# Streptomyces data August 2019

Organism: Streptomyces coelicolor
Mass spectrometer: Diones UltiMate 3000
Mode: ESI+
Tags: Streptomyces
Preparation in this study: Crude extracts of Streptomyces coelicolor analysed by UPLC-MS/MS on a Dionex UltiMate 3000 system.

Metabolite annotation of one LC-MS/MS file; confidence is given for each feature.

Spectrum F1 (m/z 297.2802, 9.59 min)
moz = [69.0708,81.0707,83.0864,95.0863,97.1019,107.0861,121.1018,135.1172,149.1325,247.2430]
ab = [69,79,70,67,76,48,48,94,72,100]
ion = ["C5H9+","C6H9+","C6H11+","C7H11+","C7H13+","C8H11+ loss of C11H26O2","C9H13+ loss of C10H24O2","C10H15+ loss of C9H22O2","C11H17+ loss of C8H20O2","C18H31+ loss of CH6O2"]
Call: Composition C19H37O2+; not identified further. (p = 1.00)

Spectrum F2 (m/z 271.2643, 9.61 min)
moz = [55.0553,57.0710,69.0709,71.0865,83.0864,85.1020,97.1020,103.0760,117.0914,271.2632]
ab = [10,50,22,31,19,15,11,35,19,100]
ion = ["C4H7+","C4H9+","C5H9+","C5H11+","C6H11+ loss of C11H24O2","C6H13+ loss of C11H22O2","C7H13+ loss of C10H22O2","C5H11O2+ loss of C12H24","C6H13O2+ loss of C11H22","C17H35O2+ precursor"]
Call: C17H35O2+; most likely C17H34O2 as [M+H]+. No structure assigned. (p = 0.99).
Ranked candidates for C17H34O2 [M+H]+: Methyl hexadecanoate, CCCCCCCCCCCCCCCC(=O)OC: 0.38; something else: 0.62

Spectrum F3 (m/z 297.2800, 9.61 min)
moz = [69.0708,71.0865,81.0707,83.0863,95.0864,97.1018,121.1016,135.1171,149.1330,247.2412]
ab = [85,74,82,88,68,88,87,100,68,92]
ion = ["C5H9+","C5H11+","C6H9+","C6H11+","C7H11+","C7H13+","C9H13+ loss of C10H24O2","C10H15+ loss of C9H22O2","C11H17+ loss of C8H20O2",""]
Call: Composition C19H37O2+; not identified further. Likely class: Fatty Acyls. (p = 1.00)
